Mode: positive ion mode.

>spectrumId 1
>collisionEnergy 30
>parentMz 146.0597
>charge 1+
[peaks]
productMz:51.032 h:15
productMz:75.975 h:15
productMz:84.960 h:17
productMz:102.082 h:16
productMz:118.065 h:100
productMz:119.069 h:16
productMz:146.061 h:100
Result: Composition C9H8NO+; not identified further. Observed at 8.3 min.
Assigned peaks: 146.061 C9H8NO+ precursor | 118.065 C8H8N+ loss of CO

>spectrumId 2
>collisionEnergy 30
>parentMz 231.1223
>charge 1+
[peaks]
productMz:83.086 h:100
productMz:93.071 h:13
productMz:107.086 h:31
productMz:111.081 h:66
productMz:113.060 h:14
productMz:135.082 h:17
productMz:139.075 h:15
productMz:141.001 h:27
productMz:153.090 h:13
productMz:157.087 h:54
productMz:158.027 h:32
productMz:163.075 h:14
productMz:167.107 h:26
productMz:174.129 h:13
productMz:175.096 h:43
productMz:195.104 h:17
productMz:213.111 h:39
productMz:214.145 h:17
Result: Composition C11H19O5+; not identified further. May be an in-source fragment. Observed at 8.1 min.
Assigned peaks: 167.107 C10H15O2+ loss of CH2O2 + H2O | 163.075 C10H11O2+ loss of CH8O3 | 157.087 C8H13O3+ loss of C3H6O2 | 139.075 C8H11O2+ loss of C3H8O3 | 135.082 C9H11O+ loss of C2H8O4 | 113.060 C6H9O2+ loss of C5H10O3 | 111.081 C7H11O+ loss of C4H8O4 | 107.086 C8H11+ loss of C3H8O5 | 93.071 C7H9+ loss of C4H10O5 | 83.086 C6H11+ loss of C5H8O5

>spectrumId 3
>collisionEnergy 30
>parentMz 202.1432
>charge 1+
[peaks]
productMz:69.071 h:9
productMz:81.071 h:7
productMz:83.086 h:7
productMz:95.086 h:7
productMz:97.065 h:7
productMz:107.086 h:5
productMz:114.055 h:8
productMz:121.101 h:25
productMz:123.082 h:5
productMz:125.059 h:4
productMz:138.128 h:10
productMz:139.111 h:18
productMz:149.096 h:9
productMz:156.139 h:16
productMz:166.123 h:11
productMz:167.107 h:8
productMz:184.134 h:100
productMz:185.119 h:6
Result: Level 3: related to the [M+H]+ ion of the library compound, CCCC(C)CC(CN)CC(=O)O, with +O -H2 (+13.9793 Da). Formula C10H19NO3, [M+H]+. The formula is firmer than the structure. Observed at 9.4 min.
Assigned peaks: 185.119 C10H17O3+ loss of NH3 | 184.134 C10H18NO2+ loss of H2O | 167.107 C10H15O2+ loss of H2O + NH3 | 166.123 C10H16NO+ loss of 2 H2O | 125.059 C7H9O2+ loss of C3H11NO | 123.082 C8H11O+ loss of C2H9NO2 | 114.055 C5H8NO2+ loss of C5H12O | 107.086 C8H11+ loss of C2H9NO3 | 97.065 C6H9O+ loss of C4H11NO2 | 95.086 C7H11+ loss of C3H9NO3 | 83.086 C6H11+ loss of C4H9NO3 | 81.071 C6H9+ loss of C4H11NO3 | 69.071 C5H9+ loss of C5H11NO3

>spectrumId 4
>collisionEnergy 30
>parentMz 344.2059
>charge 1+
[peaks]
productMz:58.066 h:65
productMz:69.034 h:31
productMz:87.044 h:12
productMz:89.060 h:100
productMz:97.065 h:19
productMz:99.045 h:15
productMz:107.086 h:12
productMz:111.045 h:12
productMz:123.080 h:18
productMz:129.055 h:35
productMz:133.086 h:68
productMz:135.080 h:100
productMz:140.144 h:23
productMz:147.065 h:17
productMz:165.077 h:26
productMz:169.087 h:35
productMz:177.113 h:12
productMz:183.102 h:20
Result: Composition C17H30NO6+; not identified further. Observed at 9.4 min.
Assigned peaks: 183.102 C10H15O3+ loss of C7H15NO3 | 177.113 C8H17O4+ loss of C9H13NO2 | 169.087 C9H13O3+ loss of C8H17NO3 | 165.077 C6H13O5+ loss of C11H17NO | 147.065 C6H11O4+ loss of C11H19NO2 | 135.080 C9H11O+ | 133.086 C6H13O3+ | 129.055 C6H9O3+ | 123.080 C8H11O+ | 111.045 C6H7O2+ | 107.086 C8H11+ | 99.045 C5H7O2+ | 97.065 C6H9O+ | 89.060 C4H9O2+ | 87.044 C4H7O2+ | 69.034 C4H5O+

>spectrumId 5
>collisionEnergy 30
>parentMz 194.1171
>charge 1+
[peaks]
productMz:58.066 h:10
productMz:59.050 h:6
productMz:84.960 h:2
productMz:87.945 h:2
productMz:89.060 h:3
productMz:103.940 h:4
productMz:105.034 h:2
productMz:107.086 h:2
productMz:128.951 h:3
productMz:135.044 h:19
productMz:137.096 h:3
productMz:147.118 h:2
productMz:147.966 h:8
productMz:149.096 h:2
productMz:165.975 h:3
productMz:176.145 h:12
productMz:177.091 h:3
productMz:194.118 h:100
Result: Composition C11H16NO2+; not identified further. Observed at 10.7 min.
Assigned peaks: 194.118 C11H16NO2+ precursor | 177.091 C11H13O2+ loss of NH3 | 137.096 C9H13O+ loss of C2H3NO | 135.044 C8H7O2+ loss of C3H9N | 107.086 C8H11+ loss of C3H5NO2 | 105.034 C7H5O+ loss of C4H11NO | 59.050 C3H7O+ loss of C8H9NO | 58.066 C3H8N+ loss of C8H8O2
Ranked candidates for C11H15NO2 [M+H]+: 1,3-Benzodioxolylbutanamine, CCC(N)Cc1ccc2c(c1)OCO2, p=0.14 | CC(N)CCc1ccc2cc1OCO2, p=0.05 | other, p=0.81

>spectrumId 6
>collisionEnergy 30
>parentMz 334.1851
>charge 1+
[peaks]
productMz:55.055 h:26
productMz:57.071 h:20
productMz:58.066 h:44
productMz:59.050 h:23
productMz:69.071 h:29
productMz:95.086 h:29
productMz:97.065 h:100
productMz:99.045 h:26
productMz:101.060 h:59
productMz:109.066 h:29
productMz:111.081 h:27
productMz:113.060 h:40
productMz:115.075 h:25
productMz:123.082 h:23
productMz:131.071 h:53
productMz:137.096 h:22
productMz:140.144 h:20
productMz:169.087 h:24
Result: Composition C15H28NO7+; not identified further. Observed at 10.3 min.
Assigned peaks: 169.087 C9H13O3+ loss of C6H15NO4 | 137.096 C9H13O+ loss of C6H15NO6 | 131.071 C6H11O3+ | 123.082 C8H11O+ | 115.075 C6H11O2+ | 113.060 C6H9O2+ | 111.081 C7H11O+ | 109.066 C7H9O+ | 101.060 C5H9O2+ | 99.045 C5H7O2+ | 97.065 C6H9O+ | 95.086 C7H11+ | 69.071 C5H9+ | 59.050 C3H7O+ | 57.071 C4H9+ | 55.055 C4H7+

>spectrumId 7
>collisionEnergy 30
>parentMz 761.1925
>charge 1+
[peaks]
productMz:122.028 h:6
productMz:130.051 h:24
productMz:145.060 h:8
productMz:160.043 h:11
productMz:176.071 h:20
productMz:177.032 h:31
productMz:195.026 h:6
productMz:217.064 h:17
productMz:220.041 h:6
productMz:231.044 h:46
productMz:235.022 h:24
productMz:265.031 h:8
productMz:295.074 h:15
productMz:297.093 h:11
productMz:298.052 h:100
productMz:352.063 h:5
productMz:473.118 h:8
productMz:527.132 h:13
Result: No confident match or formula. Observed at 8.7 min.

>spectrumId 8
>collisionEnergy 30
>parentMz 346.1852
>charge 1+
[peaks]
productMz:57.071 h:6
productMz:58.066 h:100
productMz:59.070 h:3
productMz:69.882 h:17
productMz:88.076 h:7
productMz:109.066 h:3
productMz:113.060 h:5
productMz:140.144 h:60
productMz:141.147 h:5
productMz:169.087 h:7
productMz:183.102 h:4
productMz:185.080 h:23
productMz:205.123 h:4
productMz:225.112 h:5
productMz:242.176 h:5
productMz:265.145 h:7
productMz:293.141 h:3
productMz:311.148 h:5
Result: Composition C16H28NO7+; not identified further. Observed at 8.6 min.
Assigned peaks: 265.145 C15H21O4+ loss of CH7NO3 | 242.176 C13H24NO3+ loss of C3H4O4 | 225.112 C12H17O4+ loss of C4H11NO3 | 169.087 C9H13O3+ loss of C7H15NO4 | 113.060 C6H9O2+ | 57.071 C4H9+

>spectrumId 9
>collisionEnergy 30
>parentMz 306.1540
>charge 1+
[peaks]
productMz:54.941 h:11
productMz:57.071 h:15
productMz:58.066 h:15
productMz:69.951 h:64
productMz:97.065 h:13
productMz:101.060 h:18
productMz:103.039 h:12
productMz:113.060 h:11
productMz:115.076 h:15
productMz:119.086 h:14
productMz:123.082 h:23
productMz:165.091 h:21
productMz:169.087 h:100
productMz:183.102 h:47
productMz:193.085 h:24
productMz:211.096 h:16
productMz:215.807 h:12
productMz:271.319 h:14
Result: Likely formula C13H20O7 ([M+NH4]+, ion C13H24NO7+). Observed at 7.9 min.
Assigned peaks: 183.102 C10H15O3+ loss of C3H9NO4 | 169.087 C9H13O3+ loss of C4H11NO4 | 165.091 C10H13O2+ loss of C3H11NO5 | 123.082 C8H11O+ loss of C5H13NO6 | 119.086 C9H11+ loss of C4H13NO7 | 115.076 C6H11O2+ loss of C7H13NO5 | 113.060 C6H9O2+ loss of C7H15NO5 | 103.039 C4H7O3+ | 101.060 C5H9O2+ | 97.065 C6H9O+ | 57.071 C4H9+

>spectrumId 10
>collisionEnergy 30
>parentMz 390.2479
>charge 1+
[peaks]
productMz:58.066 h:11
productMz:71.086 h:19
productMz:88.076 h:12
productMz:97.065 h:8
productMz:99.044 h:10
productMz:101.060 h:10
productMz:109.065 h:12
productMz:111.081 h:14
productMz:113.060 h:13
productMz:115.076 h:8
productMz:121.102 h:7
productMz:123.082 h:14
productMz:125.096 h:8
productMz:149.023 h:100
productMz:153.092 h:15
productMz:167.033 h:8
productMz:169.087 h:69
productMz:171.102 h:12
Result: Composition C19H36NO7+; not identified further. Observed at 9.7 min.
Assigned peaks: 171.102 C9H15O3+ | 169.087 C9H13O3+ | 153.092 C9H13O2+ | 149.023 C8H5O3+ | 125.096 C8H13O+ | 123.082 C8H11O+ | 121.102 C9H13+ | 115.076 C6H11O2+ | 113.060 C6H9O2+ | 111.081 C7H11O+ | 109.065 C7H9O+ | 101.060 C5H9O2+ | 99.044 C5H7O2+ | 97.065 C6H9O+ | 71.086 C5H11+

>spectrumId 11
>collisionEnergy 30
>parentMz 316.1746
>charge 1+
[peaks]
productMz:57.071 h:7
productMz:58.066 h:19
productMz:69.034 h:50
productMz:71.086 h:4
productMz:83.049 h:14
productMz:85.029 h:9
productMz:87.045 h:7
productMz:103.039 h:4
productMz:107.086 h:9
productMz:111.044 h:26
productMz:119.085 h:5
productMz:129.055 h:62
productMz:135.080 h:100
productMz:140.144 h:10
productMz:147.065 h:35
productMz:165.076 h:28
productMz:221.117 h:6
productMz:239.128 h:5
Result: Likely formula C15H22O6 ([M+NH4]+, ion C15H26NO6+). Observed at 9.4 min.
Assigned peaks: 239.128 C13H19O4+ loss of C2H7NO2 | 221.117 C13H17O3+ loss of C2H9NO3 | 165.076 C6H13O5+ loss of C9H13NO | 147.065 C6H11O4+ loss of C9H15NO2 | 135.080 C9H11O+ loss of C6H15NO5 | 129.055 C6H9O3+ loss of C9H17NO3 | 119.085 C9H11+ loss of C6H15NO6 | 111.044 C6H7O2+ | 107.086 C8H11+ | 103.039 C4H7O3+ | 87.045 C4H7O2+ | 85.029 C4H5O2+ | 83.049 C5H7O+ | 71.086 C5H11+ | 69.034 C4H5O+ | 57.071 C4H9+

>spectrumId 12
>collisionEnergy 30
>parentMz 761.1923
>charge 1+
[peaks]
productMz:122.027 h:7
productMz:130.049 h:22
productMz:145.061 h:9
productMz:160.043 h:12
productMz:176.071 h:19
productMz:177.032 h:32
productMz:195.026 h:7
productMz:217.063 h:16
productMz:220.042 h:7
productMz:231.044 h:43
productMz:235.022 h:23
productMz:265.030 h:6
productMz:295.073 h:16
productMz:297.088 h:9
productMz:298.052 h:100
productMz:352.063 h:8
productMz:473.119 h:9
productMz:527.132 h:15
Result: Unassigned. Observed at 9.3 min.

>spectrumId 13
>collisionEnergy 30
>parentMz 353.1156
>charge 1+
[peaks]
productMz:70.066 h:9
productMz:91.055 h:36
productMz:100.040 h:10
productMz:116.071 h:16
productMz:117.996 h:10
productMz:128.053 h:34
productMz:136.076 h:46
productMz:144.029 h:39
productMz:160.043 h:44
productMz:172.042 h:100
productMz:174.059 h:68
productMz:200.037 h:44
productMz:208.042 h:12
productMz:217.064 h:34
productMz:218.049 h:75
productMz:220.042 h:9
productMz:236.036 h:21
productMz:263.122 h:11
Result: Likely formula C16H20N2O5S ([M+H]+, ion C16H21N2O5S+). Observed at 7.6 min.
Assigned peaks: 263.122 C14H19N2OS+ loss of C2H2O4 | 218.049 C8H12NO4S+ loss of C8H9NO | 174.059 C7H12NO2S+ loss of C9H9NO3 | 172.042 C7H10NO2S+ loss of C9H11NO3 | 160.043 C6H10NO2S+ loss of C10H11NO3 | 144.029 C5H6NO4+ | 136.076 C8H10NO+ | 128.053 C6H10NS+ | 117.996 C3H4NO2S+ | 116.071 C5H10NO2+ | 100.040 C4H6NO2+ | 91.055 C7H7+ | 70.066 C4H8N+
Ranked candidates for C16H20N2O5S [M+H]+: Benzylpenicilloic acid, CC1(C)SC(C(NC(=O)Cc2ccccc2)C(=O)O)NC1C(=O)O, p=0.43 | CC1(C)C(C(=O)O)N2C(=O)C(NC(=O)Cc3ccccc3)C2[SH]1O, p=0.10 | CC(C)(S)C(NC=C(NC(=O)Cc1ccccc1)C(=O)O)C(=O)O, p=0.03 | other, p=0.44

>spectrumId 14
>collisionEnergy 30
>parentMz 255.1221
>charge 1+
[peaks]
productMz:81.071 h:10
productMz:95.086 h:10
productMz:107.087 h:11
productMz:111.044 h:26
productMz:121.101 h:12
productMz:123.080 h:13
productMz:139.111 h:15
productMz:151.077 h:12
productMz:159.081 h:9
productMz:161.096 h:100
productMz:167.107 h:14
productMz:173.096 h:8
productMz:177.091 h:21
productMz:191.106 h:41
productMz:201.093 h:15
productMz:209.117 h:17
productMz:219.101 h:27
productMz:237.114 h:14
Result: Likely formula C13H18O5 ([M+H]+, ion C13H19O5+). Observed at 7.9 min.
Assigned peaks: 237.114 C13H17O4+ loss of H2O | 209.117 C12H17O3+ loss of CH2O2 | 201.093 C13H13O2+ loss of 3 H2O | 177.091 C11H13O2+ loss of C2H6O3 | 173.096 C12H13O+ loss of CH6O4 | 167.107 C10H15O2+ loss of C3H4O3 | 161.096 C11H13O+ loss of C2H6O4 | 159.081 C11H11O+ loss of C2H8O4 | 151.077 C9H11O2+ loss of C4H8O3 | 123.080 C8H11O+ loss of C5H8O4 | 121.101 C9H13+ loss of C4H6O5 | 111.044 C6H7O2+ loss of C7H12O3 | 107.087 C8H11+ loss of C5H8O5 | 95.086 C7H11+ loss of C6H8O5 | 81.071 C6H9+ loss of C7H10O5
Ranked candidates for C13H18O5 [M+H]+: CC(=O)C(CC(=O)O)C1=C(O)CC(C)(C)CC1=O, p=0.13 | other, p=0.87

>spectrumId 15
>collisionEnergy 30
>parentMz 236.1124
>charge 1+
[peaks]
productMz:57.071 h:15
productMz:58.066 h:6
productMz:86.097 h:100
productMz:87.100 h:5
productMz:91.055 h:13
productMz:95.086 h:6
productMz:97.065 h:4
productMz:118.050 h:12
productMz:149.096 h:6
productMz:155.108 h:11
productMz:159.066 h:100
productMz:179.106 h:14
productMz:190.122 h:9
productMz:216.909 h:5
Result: Composition C9H18NO6+; not identified further. Observed at 8.2 min.
Assigned peaks: 159.066 C7H11O4+ loss of C2H7NO2 | 97.065 C6H9O+ loss of C3H9NO5 | 95.086 C7H11+ loss of C2H7NO6 | 91.055 C7H7+ loss of C2H11NO6 | 57.071 C4H9+ loss of C5H9NO6

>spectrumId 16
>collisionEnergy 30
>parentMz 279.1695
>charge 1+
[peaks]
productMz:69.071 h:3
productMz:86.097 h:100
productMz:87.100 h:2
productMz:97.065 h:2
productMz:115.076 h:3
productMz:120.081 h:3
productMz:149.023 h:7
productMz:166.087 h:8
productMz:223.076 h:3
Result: Likely formula C15H22N2O3 ([M+H]+, ion C15H23N2O3+). Observed at 7.6 min.
Assigned peaks: 166.087 C9H12NO2+ loss of C6H11NO | 149.023 C8H5O3+ loss of C7H18N2 | 86.097 C5H12N+ loss of C10H11NO3
Ranked candidates for C15H22N2O3 [M+H]+: H-Ile-Phe, CCC(C)C(N)C(=O)NC(Cc1ccccc1)C(=O)O, p=0.17 | H-Leu-Phe-OH, CC(C)CC(N)C(=O)NC(Cc1ccccc1)C(=O)O, p=0.06 | other, p=0.77

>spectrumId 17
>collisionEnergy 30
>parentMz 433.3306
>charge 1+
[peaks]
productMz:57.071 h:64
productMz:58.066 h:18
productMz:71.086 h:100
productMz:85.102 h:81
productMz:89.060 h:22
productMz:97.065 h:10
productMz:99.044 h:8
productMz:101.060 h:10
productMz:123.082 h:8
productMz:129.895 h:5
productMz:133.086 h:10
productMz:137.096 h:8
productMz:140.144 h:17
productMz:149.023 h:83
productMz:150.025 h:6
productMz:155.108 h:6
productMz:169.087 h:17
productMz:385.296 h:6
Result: Composition C27H45O4+; not identified further. Observed at 10.7 min.
Assigned peaks: 169.087 C9H13O3+ | 155.108 C9H15O2+ | 149.023 C8H5O3+ | 137.096 C9H13O+ | 123.082 C8H11O+ | 101.060 C5H9O2+ | 99.044 C5H7O2+ | 97.065 C6H9O+ | 85.102 C6H13+ | 71.086 C5H11+ | 57.071 C4H9+

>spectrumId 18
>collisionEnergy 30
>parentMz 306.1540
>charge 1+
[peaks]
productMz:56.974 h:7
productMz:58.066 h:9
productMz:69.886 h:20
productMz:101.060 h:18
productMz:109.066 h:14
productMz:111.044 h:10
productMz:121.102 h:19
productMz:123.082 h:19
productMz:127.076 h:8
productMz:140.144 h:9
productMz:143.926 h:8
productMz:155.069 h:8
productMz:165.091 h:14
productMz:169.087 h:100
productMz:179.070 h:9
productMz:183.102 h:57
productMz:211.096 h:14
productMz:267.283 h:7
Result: Likely formula C13H20O7 ([M+NH4]+, ion C13H24NO7+). Observed at 8.2 min.
Assigned peaks: 183.102 C10H15O3+ loss of C3H9NO4 | 169.087 C9H13O3+ loss of C4H11NO4 | 165.091 C10H13O2+ loss of C3H11NO5 | 127.076 C7H11O2+ loss of C6H13NO5 | 123.082 C8H11O+ loss of C5H13NO6 | 121.102 C9H13+ loss of C4H11NO7 | 111.044 C6H7O2+ loss of C7H17NO5 | 109.066 C7H9O+ loss of C6H15NO6 | 101.060 C5H9O2+

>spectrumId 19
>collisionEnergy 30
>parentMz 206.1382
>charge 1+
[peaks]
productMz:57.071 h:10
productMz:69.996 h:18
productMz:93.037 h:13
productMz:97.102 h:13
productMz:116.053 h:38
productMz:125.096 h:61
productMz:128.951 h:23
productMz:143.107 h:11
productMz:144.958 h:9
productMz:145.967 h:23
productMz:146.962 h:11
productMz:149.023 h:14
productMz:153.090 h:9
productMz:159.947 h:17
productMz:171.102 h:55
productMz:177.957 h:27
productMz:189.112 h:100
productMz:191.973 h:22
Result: Likely formula C9H16O4 ([M+NH4]+, ion C9H20NO4+). Observed at 9.9 min.
Assigned peaks: 189.112 C9H17O4+ loss of NH3 | 171.102 C9H15O3+ loss of H2O + NH3 | 143.107 C8H15O2+ loss of CH5NO2 | 125.096 C8H13O+ loss of CH7NO3 | 97.102 C7H13+ loss of C2H7NO4 | 57.071 C4H9+ loss of C5H11NO4
Ranked candidates for C9H16O4 [M+NH4]+: Azelaic acid, O=C(O)CCCCCCCC(=O)O, p=0.15 | other, p=0.85

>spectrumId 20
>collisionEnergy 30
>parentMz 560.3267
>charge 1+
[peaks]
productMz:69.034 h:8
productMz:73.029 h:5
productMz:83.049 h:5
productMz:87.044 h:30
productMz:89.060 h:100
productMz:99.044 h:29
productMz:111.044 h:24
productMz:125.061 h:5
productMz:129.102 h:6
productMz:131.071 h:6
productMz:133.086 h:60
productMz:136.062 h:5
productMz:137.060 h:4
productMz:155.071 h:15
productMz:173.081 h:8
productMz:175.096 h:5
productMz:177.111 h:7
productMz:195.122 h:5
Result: Likely formula C24H46O13 ([M+NH4]+, ion C24H50NO13+). Observed at 8.5 min.
Assigned peaks: 175.096 C8H15O4+ | 173.081 C8H13O4+ | 155.071 C8H11O3+ | 137.060 C8H9O2+ | 133.086 C6H13O3+ | 131.071 C6H11O3+ | 125.061 C7H9O2+ | 111.044 C6H7O2+ | 99.044 C5H7O2+ | 89.060 C4H9O2+ | 87.044 C4H7O2+ | 83.049 C5H7O+ | 73.029 C3H5O2+ | 69.034 C4H5O+

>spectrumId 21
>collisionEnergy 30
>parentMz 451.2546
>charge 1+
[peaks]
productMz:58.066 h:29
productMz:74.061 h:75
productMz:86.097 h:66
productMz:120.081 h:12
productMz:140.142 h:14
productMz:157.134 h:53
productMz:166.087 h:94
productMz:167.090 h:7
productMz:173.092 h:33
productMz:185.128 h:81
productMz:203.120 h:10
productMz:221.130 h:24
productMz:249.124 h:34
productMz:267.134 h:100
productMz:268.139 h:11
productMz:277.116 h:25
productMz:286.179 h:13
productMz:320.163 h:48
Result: Likely formula C22H34N4O6 ([M+H]+, ion C22H35N4O6+). Observed at 8.2 min.
Assigned peaks: 277.116 C9H17N4O6+ loss of C13H18 | 267.134 C13H19N2O4+ loss of C9H16N2O2 | 249.124 C13H17N2O3+ | 221.130 C12H17N2O2+ | 173.092 C7H13N2O3+ | 166.087 C9H12NO2+ | 157.134 C8H17N2O+ | 120.081 C8H10N+ | 86.097 C5H12N+ | 74.061 C3H8NO+ | 58.066 C3H8N+

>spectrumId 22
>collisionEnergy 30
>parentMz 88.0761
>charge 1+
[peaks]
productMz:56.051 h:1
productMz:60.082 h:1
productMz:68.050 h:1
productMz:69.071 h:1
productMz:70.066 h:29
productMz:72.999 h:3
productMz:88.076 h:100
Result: Unassigned. Observed at 9.8 min.

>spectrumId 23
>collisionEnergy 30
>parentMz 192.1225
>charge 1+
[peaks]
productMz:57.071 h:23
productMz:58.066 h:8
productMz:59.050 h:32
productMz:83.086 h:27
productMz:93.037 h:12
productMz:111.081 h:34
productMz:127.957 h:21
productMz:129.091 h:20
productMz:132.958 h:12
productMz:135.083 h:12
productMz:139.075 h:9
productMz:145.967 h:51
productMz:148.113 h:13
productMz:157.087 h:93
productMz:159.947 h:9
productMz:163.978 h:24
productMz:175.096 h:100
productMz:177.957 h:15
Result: Likely formula C8H14O4 ([M+NH4]+, ion C8H18NO4+). Observed at 8.5 min.
Assigned peaks: 175.096 C8H15O4+ loss of NH3 | 157.087 C8H13O3+ loss of H2O + NH3 | 139.075 C8H11O2+ loss of 2 H2O + NH3 | 129.091 C7H13O2+ loss of CH5NO2 | 111.081 C7H11O+ loss of CH7NO3 | 83.086 C6H11+ loss of C2H7NO4 | 59.050 C3H7O+ loss of C5H11NO3 | 57.071 C4H9+ loss of C4H9NO4

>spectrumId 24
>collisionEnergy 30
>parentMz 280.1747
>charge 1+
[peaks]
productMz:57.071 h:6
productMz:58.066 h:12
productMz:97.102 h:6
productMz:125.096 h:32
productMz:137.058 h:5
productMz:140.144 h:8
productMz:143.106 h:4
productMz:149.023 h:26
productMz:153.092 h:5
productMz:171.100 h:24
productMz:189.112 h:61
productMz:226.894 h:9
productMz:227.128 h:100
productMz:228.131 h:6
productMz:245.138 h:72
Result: Likely formula C12H22O6 ([M+NH4]+, ion C12H26NO6+). Observed at 9.5 min.
Assigned peaks: 245.138 C12H21O5+ loss of H2O + NH3 | 227.128 C12H19O4+ loss of 2 H2O + NH3 | 189.112 C9H17O4+ loss of C3H9NO2 | 153.092 C9H13O2+ loss of C3H13NO4 | 125.096 C8H13O+ loss of C4H13NO5 | 97.102 C7H13+ loss of C5H13NO6 | 57.071 C4H9+

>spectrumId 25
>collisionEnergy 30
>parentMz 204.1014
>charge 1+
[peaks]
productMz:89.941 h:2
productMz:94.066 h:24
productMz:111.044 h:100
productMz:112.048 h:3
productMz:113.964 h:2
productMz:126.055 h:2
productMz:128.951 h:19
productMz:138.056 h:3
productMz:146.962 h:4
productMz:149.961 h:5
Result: Composition C12H14NO2+; not identified further. Observed at 9.1 min.
Assigned peaks: 111.044 C6H7O2+ loss of C6H7N | 94.066 C6H8N+ loss of C6H6O2
Ranked candidates for C12H13NO2 [M+H]+: [5-(anilinomethyl)furan-2-yl]methanol, OCc1ccc(CNc2ccccc2)o1, p=0.18 | other, p=0.82

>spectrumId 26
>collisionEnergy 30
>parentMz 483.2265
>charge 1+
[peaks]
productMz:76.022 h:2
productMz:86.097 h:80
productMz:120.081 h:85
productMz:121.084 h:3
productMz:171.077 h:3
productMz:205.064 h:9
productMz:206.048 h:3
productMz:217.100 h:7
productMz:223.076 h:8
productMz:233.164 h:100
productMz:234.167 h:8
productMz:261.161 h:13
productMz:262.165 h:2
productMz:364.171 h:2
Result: Composition C22H35N4O6S+; not identified further. Class: Polypeptides. Observed at 7.7 min.
Assigned peaks: 261.161 C15H21N2O2+ | 120.081 C8H10N+ | 86.097 C5H12N+

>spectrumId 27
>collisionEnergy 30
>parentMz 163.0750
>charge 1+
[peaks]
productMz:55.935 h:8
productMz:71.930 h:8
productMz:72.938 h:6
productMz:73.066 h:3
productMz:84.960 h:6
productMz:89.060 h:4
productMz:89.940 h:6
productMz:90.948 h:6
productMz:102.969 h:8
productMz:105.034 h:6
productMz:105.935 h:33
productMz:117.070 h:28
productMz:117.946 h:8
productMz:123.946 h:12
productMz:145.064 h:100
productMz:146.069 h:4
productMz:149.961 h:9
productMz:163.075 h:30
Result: Likely formula C10H10O2 ([M+H]+, ion C10H11O2+). Observed at 10.2 min.
Assigned peaks: 163.075 C10H11O2+ precursor | 145.064 C10H9O+ loss of H2O | 117.070 C9H9+ loss of CH2O2 | 105.034 C7H5O+ loss of C3H6O

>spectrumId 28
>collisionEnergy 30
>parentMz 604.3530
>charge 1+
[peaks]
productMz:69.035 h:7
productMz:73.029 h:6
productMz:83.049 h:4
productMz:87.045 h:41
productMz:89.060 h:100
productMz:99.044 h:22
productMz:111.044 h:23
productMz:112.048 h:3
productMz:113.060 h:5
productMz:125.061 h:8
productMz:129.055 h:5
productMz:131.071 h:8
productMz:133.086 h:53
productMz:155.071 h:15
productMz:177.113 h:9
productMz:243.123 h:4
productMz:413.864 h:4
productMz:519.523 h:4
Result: Likely formula C26H50O14 ([M+NH4]+, ion C26H54NO14+). Observed at 8.8 min.
Assigned peaks: 243.123 C12H19O5+ | 177.113 C8H17O4+ | 155.071 C8H11O3+ | 133.086 C6H13O3+ | 131.071 C6H11O3+ | 129.055 C6H9O3+ | 125.061 C7H9O2+ | 113.060 C6H9O2+ | 111.044 C6H7O2+ | 99.044 C5H7O2+ | 89.060 C4H9O2+ | 87.045 C4H7O2+ | 73.029 C3H5O2+ | 69.035 C4H5O+

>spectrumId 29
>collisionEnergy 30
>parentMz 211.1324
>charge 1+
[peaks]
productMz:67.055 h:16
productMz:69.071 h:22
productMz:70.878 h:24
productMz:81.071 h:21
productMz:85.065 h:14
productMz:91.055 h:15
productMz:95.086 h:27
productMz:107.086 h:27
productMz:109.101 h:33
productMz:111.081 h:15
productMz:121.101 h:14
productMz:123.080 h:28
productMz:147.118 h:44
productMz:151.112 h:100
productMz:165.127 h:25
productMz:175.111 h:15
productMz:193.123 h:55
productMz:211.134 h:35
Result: Composition C12H19O3+; not identified further. Observed at 10.4 min.
Assigned peaks: 211.134 C12H19O3+ precursor | 193.123 C12H17O2+ loss of H2O | 175.111 C12H15O+ loss of 2 H2O | 151.112 C10H15O+ loss of C2H4O2 | 147.118 C11H15+ loss of CH2O2 + H2O | 123.080 C8H11O+ loss of C4H8O2 | 121.101 C9H13+ loss of C3H6O3 | 111.081 C7H11O+ loss of C5H8O2 | 109.101 C8H13+ loss of C4H6O3 | 107.086 C8H11+ loss of C4H8O3 | 95.086 C7H11+ loss of C5H8O3 | 91.055 C7H7+ loss of C5H12O3 | 85.065 C5H9O+ loss of C7H10O2 | 81.071 C6H9+ loss of C6H10O3 | 69.071 C5H9+ loss of C7H10O3 | 67.055 C5H7+ loss of C7H12O3

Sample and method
Organism: Homo sapiens
Acquired on: Agilent 6545 QTOF
Material: breast cancer cells
Genotype: KDM2B knockdown (shKDM2B)
Strain: MDA-MB-231
Extract: 80% methanol
Sample: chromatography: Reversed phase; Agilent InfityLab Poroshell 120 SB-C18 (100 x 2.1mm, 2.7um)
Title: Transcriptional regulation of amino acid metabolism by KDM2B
